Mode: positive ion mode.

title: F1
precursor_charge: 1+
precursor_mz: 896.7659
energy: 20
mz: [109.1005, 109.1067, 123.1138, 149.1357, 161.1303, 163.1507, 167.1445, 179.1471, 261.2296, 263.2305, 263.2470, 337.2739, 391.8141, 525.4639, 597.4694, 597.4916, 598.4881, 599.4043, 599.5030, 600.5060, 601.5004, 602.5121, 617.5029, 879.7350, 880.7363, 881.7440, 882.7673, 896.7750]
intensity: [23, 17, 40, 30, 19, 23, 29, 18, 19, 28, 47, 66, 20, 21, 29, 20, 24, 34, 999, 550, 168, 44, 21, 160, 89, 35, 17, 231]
Lipid: TG 54:6 (C57H98O6, [M+NH4]+). RT = 476 s.
Peak assignments: 896.7750 precursor; 880.7363 C56H98NO6+ (CH4 lost); 879.7350 C57H99O6+ (NH3 lost); 599.5030 C39H67O4+; 337.2739 C21H37O3+

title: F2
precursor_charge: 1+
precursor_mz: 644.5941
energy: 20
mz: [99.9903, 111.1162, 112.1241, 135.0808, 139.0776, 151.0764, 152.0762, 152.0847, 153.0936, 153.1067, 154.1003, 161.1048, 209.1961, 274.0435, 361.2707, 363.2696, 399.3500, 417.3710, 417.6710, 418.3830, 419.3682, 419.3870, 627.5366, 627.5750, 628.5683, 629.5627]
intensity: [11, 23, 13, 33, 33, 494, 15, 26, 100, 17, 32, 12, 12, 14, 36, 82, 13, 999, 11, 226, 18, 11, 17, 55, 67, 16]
Likely formula C42H74O3 ([M+NH4]+, ion C42H78NO3+). RT = 473 s.
Structure candidates for C42H74O3 [M+NH4]+, most likely first: CCCCCCCCCCCCCC(=O)Oc1cc2c(c(C)c1C)OC(C)(CCCC(C)CCCC(C)CCCC(C)C)CC2 (in silico) (0.10); CCCCCCCCCCCCCCCCC1(C)CCc2cc(OC(=O)CCCCCCCCCCCCC)c(C)c(C)c2O1 (in silico) (0.07); something else (0.83)
Peak assignments: 628.5683 C41H74NO3+ (CH4 lost); 627.5750 C42H75O3+ (NH3 lost); 417.3710 C28H49O2+; 151.0764 C9H11O2+

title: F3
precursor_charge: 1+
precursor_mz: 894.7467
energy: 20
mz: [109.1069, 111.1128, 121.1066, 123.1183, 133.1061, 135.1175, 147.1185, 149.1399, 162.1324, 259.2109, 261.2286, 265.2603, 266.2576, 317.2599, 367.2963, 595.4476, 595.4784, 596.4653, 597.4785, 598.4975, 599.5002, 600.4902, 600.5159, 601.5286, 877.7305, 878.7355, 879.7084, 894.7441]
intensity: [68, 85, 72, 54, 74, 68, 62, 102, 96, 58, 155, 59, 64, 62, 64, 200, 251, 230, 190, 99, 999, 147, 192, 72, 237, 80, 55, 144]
Composition C57H100NO6+; not identified further. Class: Glycerolipids. RT = 468 s.
Peak assignments: 894.7441 precursor; 877.7305 C57H97O6+ (NH3 lost); 600.5159 C35H70NO6+; 599.5002 C39H67O4+; 596.4653 C38H62NO4+; 367.2963 C26H39O+; 147.1185 C11H15+; 135.1175 C10H15+; 123.1183 C9H15+

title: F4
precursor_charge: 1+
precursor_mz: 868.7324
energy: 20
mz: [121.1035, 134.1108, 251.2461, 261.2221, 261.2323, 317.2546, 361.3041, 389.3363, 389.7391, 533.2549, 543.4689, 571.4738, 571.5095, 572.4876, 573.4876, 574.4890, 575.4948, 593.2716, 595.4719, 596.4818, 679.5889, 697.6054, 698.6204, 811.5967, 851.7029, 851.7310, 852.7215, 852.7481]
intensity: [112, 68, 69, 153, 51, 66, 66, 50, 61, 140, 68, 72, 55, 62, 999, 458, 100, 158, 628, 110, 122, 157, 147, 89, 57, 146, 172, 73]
Composition C55H98NO6+; not identified further. Class: Glycerolipids. RT = 458 s.
Peak assignments: 697.6054 C46H81O4+; 679.5889 C42H79O6+; 595.4719 C39H63O4+; 573.4876 C37H65O4+; 572.4876 C33H66NO6+; 571.5095 C38H67O3+; 571.4738 C37H63O4+; 261.2221 C18H29O+

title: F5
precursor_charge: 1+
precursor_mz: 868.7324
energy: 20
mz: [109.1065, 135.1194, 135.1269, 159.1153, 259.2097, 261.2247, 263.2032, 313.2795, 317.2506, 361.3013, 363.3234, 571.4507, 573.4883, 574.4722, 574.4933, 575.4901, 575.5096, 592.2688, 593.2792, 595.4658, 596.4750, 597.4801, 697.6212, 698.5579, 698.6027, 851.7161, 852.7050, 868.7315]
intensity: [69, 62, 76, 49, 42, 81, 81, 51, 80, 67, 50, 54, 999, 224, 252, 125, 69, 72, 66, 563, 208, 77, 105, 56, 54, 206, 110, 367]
triacylglycerol; TG 52:6; C55H94O6; [M+NH4]+. RT = 458 s.
Peak assignments: 868.7315 precursor; 852.7050 C54H94NO6+ (CH4 lost); 851.7161 C55H95O6+ (NH3 lost); 698.6027 C45H80NO4+; 595.4658 C39H63O4+; 573.4883 C37H65O4+; 363.3234 C24H43O2+; 317.2506 C21H33O2+; 263.2032 C17H27O2+; 159.1153 C12H15+

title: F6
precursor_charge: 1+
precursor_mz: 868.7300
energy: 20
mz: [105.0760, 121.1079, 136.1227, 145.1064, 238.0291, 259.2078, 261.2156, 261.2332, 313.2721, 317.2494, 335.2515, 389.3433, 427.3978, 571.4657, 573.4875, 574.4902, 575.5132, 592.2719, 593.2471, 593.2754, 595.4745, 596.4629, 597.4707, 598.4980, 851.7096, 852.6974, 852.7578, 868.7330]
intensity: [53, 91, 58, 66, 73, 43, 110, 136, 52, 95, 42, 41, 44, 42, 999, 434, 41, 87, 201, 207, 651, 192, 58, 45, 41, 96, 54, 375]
Likely formula C55H94O6 ([M+NH4]+, ion C55H98NO6+). Class: Glycerolipids. RT = 465 s.
Peak assignments: 868.7330 precursor; 852.6974 C54H94NO6+ (CH4 lost); 851.7096 C55H95O6+ (NH3 lost); 596.4629 C38H62NO4+; 595.4745 C39H63O4+; 573.4875 C37H65O4+; 571.4657 C37H63O4+; 427.3978 C30H51O+; 389.3433 C26H45O2+; 317.2494 C21H33O2+; 313.2721 C19H37O3+; 259.2078 C18H27O+

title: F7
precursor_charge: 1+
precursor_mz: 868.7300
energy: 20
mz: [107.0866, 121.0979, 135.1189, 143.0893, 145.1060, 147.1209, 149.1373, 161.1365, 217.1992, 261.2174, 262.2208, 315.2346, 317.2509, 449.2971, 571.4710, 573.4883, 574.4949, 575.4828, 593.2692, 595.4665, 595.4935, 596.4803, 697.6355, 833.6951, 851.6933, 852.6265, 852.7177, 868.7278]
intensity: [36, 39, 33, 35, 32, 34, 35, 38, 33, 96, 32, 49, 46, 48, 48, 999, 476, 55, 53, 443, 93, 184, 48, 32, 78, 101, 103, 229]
Likely formula C55H94O6 ([M+NH4]+, ion C55H98NO6+). Class: Glycerolipids. RT = 463 s.
Peak assignments: 697.6355 C43H85O6+; 595.4935 C36H67O6+; 595.4665 C39H63O4+; 573.4883 C37H65O4+; 571.4710 C37H63O4+; 317.2509 C21H33O2+; 315.2346 C21H31O2+

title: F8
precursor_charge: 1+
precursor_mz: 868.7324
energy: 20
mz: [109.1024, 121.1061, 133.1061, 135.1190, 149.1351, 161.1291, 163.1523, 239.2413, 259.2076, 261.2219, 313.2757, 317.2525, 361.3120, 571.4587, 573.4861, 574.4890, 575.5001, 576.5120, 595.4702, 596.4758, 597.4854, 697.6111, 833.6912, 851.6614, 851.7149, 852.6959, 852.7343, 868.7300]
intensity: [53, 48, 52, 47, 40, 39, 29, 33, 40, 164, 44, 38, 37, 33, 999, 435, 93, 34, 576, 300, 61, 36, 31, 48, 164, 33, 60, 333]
Composition C55H98NO6+; not identified further. Class: Glycerolipids. RT = 460 s.
Peak assignments: 868.7300 precursor; 851.7149 C55H95O6+ (NH3 lost); 597.4854 C39H65O4+; 595.4702 C39H63O4+; 575.5001 C37H67O4+; 573.4861 C37H65O4+; 313.2757 C19H37O3+; 261.2219 C18H29O+; 259.2076 C18H27O+; 109.1024 C8H13+

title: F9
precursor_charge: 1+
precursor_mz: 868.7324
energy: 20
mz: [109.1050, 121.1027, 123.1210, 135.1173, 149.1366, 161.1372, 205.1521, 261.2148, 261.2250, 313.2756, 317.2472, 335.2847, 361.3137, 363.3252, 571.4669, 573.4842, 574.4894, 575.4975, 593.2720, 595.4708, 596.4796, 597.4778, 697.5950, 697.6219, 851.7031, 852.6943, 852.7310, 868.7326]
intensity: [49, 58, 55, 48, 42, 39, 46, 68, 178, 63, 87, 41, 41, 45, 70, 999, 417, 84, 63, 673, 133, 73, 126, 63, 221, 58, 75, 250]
Composition C55H98NO6+; not identified further. Class: Glycerolipids. RT = 459 s.
Peak assignments: 868.7326 precursor; 595.4708 C39H63O4+; 575.4975 C37H67O4+; 573.4842 C37H65O4+; 571.4669 C37H63O4+; 363.3252 C24H43O2+; 361.3137 C24H41O2+; 317.2472 C21H33O2+; 313.2756 C19H37O3+; 135.1173 C10H15+; 121.1027 C9H13+

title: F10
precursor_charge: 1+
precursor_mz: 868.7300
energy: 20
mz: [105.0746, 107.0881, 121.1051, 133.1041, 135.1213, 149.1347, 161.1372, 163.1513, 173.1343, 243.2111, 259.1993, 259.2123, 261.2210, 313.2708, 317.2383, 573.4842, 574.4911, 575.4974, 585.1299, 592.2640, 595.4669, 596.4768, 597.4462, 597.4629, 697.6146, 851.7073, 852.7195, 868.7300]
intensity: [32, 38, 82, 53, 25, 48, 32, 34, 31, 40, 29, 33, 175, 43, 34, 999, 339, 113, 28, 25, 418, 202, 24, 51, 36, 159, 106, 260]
Likely formula C55H94O6 ([M+NH4]+, ion C55H98NO6+). Class: Glycerolipids. RT = 463 s.
Peak assignments: 868.7300 precursor; 851.7073 C55H95O6+ (NH3 lost); 595.4669 C39H63O4+; 573.4842 C37H65O4+; 313.2708 C19H37O3+; 261.2210 C18H29O+; 243.2111 C18H27+

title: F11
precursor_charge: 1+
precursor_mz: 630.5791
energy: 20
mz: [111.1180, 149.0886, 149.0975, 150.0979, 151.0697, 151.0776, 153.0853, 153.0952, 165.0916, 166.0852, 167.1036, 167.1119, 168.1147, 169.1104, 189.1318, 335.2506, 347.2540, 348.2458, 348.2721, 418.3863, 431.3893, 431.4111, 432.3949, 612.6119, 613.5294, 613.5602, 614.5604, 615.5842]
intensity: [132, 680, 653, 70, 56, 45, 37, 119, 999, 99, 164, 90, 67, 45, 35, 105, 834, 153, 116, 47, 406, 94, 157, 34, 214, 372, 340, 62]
Likely formula C41H72O3 ([M+NH4]+, ion C41H76NO3+). RT = 455 s.
Structure candidates for C41H72O3 [M+NH4]+, most likely first: CCCCCCCCCCCC(=O)Oc1c(C)c(C)c2c(c1C)CCC(C)(CCCC(C)CCCC(C)CCCC(C)C)O2 (0.25); CCCCCCCCCCCCCCCCC1(C)CCc2c(C)c(OC(=O)CCCCCCCCCCC)c(C)c(C)c2O1 (0.09); something else (0.66)
Peak assignments: 613.5602 C41H73O3+ (NH3 lost); 431.3893 C29H51O2+; 347.2540 C22H35O3+; 166.0852 C9H12NO2+; 165.0916 C10H13O2+; 149.0975 C10H13O+; 111.1180 C8H15+

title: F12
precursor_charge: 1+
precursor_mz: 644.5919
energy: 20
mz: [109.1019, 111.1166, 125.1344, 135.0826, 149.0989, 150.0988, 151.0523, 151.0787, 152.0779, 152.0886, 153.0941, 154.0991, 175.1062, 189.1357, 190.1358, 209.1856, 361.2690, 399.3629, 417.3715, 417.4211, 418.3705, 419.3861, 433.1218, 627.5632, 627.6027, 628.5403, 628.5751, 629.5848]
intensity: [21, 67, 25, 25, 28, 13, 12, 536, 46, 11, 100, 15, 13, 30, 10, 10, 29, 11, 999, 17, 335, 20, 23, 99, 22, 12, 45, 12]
Composition C42H78NO3+; not identified further. RT = 472 s.
Peak assignments: 418.3705 C27H48NO2+; 417.3715 C28H49O2+; 111.1166 C8H15+

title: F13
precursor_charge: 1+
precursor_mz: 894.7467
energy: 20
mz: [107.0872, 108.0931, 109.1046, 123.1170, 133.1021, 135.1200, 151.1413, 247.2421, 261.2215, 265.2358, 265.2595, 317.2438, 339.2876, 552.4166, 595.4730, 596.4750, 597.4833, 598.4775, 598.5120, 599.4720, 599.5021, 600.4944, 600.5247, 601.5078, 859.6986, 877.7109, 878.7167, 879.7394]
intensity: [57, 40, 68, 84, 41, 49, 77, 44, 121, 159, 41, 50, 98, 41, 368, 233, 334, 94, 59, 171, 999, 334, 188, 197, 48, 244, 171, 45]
Composition C57H100NO6+; not identified further. Class: Glycerolipids. RT = 467 s.
Peak assignments: 878.7167 C56H96NO6+ (CH4 lost); 600.5247 C35H70NO6+; 600.4944 C38H66NO4+; 599.5021 C39H67O4+; 599.4720 C38H63O5+; 598.4775 C38H64NO4+; 597.4833 C39H65O4+; 595.4730 C39H63O4+; 339.2876 C21H39O3+; 317.2438 C21H33O2+; 261.2215 C18H29O+; 247.2421 C18H31+; 133.1021 C10H13+; 123.1170 C9H15+; 107.0872 C8H11+

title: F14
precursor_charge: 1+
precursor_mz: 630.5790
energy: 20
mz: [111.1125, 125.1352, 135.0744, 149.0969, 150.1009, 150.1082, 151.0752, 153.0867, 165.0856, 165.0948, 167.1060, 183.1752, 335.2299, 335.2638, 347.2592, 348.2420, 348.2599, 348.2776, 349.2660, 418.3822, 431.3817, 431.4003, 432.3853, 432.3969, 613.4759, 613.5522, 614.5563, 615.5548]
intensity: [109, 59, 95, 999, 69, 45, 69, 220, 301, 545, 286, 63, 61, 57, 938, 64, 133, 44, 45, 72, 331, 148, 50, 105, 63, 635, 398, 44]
Composition C41H76NO3+; not identified further. RT = 456 s.
Peak assignments: 614.5563 C40H72NO3+ (CH4 lost); 613.5522 C41H73O3+ (NH3 lost); 347.2592 C22H35O3+; 183.1752 C12H23O+; 167.1060 C10H15O2+; 151.0752 C9H11O2+; 149.0969 C10H13O+

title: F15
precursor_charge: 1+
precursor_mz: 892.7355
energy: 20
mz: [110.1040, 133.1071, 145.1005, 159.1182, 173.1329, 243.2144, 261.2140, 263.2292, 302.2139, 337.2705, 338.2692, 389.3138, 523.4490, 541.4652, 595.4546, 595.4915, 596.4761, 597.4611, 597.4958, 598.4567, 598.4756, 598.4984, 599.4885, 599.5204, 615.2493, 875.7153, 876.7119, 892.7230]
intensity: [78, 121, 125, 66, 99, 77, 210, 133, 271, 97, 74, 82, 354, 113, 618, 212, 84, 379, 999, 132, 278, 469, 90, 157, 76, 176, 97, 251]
Composition C57H98NO6+; not identified further. Class: Glycerolipids. RT = 452 s.
Peak assignments: 876.7119 C56H94NO6+ (CH4 lost); 875.7153 C57H95O6+ (NH3 lost); 595.4915 C36H67O6+; 541.4652 C36H61O3+; 523.4490 C36H59O2+; 338.2692 C20H36NO3+; 337.2705 C21H37O3+; 302.2139 C19H28NO2+; 173.1329 C13H17+; 159.1182 C12H15+; 145.1005 C11H13+

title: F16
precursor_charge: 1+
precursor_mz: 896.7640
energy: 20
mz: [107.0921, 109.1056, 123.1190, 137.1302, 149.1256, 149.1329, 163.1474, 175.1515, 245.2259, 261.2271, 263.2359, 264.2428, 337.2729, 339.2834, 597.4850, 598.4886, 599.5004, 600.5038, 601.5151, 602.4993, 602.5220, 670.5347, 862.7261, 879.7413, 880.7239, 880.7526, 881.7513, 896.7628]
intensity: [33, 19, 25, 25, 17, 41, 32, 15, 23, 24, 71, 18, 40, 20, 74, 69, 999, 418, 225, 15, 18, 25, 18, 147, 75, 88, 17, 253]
Composition C57H102NO6+; not identified further. Class: Glycerolipids. RT = 477 s.
Peak assignments: 896.7628 precursor; 879.7413 C57H99O6+ (NH3 lost); 601.5151 C39H69O4+; 599.5004 C39H67O4+; 598.4886 C38H64NO4+; 597.4850 C39H65O4+; 263.2359 C18H31O+; 149.1329 C11H17+

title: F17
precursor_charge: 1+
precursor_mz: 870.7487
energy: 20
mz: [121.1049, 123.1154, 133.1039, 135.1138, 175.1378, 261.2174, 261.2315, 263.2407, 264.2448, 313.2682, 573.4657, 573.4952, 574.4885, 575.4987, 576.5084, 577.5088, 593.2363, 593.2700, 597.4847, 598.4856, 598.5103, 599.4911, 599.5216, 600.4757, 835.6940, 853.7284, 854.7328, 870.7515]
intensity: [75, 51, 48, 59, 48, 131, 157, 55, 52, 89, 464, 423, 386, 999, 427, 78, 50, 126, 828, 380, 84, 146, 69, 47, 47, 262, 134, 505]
Composition C55H100NO6+; not identified further. Class: Glycerolipids. RT = 475 s.
Peak assignments: 870.7515 precursor; 853.7284 C55H97O6+ (NH3 lost); 599.5216 C36H71O6+; 598.5103 C35H68NO6+; 597.4847 C39H65O4+; 575.4987 C37H67O4+; 574.4885 C36H64NO4+; 123.1154 C9H15+

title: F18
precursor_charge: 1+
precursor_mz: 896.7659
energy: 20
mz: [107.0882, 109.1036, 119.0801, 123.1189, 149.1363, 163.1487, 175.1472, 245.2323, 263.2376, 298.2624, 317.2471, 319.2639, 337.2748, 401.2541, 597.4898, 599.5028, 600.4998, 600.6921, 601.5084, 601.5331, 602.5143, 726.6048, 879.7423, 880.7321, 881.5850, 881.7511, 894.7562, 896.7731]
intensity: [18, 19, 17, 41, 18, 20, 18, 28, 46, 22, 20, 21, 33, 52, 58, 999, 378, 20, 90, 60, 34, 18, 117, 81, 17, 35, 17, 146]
Composition C57H102NO6+; not identified further. Class: Glycerolipids. RT = 477 s.
Peak assignments: 896.7731 precursor; 880.7321 C56H98NO6+ (CH4 lost); 879.7423 C57H99O6+ (NH3 lost); 601.5331 C36H73O6+; 600.4998 C38H66NO4+; 599.5028 C39H67O4+; 597.4898 C39H65O4+; 263.2376 C18H31O+

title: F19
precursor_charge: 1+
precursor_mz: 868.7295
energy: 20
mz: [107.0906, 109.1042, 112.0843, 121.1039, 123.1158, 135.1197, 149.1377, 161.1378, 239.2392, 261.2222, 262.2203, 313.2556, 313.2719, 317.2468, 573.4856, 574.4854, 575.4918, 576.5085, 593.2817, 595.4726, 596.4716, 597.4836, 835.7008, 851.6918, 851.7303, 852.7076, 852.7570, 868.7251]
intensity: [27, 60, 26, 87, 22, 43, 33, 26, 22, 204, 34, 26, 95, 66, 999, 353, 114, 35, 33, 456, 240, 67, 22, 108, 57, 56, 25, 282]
Composition C55H98NO6+; not identified further. Class: Glycerolipids. RT = 461 s.
Peak assignments: 852.7076 C54H94NO6+ (CH4 lost); 597.4836 C39H65O4+; 596.4716 C38H62NO4+; 595.4726 C39H63O4+; 574.4854 C36H64NO4+; 573.4856 C37H65O4+; 317.2468 C21H33O2+; 313.2719 C19H37O3+; 261.2222 C18H29O+

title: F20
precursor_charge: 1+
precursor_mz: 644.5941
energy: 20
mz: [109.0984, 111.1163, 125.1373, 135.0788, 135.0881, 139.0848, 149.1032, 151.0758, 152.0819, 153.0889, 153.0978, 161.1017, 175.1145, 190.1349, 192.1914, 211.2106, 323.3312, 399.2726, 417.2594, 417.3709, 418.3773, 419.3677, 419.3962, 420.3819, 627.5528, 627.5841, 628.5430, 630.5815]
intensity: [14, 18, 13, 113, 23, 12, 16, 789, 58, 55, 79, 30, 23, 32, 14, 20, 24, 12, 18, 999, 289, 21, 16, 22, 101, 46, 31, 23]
Likely formula C42H74O3 ([M+NH4]+, ion C42H78NO3+). RT = 474 s.
Structure candidates for C42H74O3 [M+NH4]+, most likely first: CCCCCCCCCCCCCC(=O)Oc1cc2c(c(C)c1C)OC(C)(CCCC(C)CCCC(C)CCCC(C)C)CC2 (in silico) (0.10); CCCCCCCCCCCCCCCCC1(C)CCc2cc(OC(=O)CCCCCCCCCCCCC)c(C)c(C)c2O1 (in silico) (0.07); something else (0.83)
Peak assignments: 417.3709 C28H49O2+; 151.0758 C9H11O2+; 135.0788 C9H11O+

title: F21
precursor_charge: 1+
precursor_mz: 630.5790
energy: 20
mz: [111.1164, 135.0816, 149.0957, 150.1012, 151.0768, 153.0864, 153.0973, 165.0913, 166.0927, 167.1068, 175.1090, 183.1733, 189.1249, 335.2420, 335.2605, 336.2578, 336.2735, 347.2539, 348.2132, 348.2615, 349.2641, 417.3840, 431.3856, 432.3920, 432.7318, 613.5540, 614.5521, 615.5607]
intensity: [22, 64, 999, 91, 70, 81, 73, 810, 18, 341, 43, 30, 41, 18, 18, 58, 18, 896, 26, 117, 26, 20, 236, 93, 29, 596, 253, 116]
Composition C41H76NO3+; not identified further. RT = 456 s.
Peak assignments: 614.5521 C40H72NO3+ (CH4 lost); 613.5540 C41H73O3+ (NH3 lost); 431.3856 C29H51O2+; 167.1068 C10H15O2+; 165.0913 C10H13O2+; 151.0768 C9H11O2+; 149.0957 C10H13O+; 135.0816 C9H11O+

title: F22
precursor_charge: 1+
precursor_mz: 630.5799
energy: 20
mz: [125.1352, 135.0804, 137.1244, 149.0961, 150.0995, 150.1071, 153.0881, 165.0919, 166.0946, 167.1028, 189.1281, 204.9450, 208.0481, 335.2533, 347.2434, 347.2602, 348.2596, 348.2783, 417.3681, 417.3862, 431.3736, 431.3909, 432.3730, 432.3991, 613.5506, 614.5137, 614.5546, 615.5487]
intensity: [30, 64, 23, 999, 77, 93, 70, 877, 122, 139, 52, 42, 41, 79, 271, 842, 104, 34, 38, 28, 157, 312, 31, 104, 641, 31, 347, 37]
Composition C41H76NO3+; not identified further. RT = 454 s.
Peak assignments: 614.5546 C40H72NO3+ (CH4 lost); 613.5506 C41H73O3+ (NH3 lost); 431.3909 C29H51O2+; 347.2602 C22H35O3+; 189.1281 C13H17O+; 165.0919 C10H13O2+; 149.0961 C10H13O+; 135.0804 C9H11O+

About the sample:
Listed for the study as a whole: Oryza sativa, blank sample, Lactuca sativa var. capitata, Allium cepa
Instrument: Waters Xevo G2 Q-Tof
Sample: organism: Houttuynia cordata; tissue: shoot system
Data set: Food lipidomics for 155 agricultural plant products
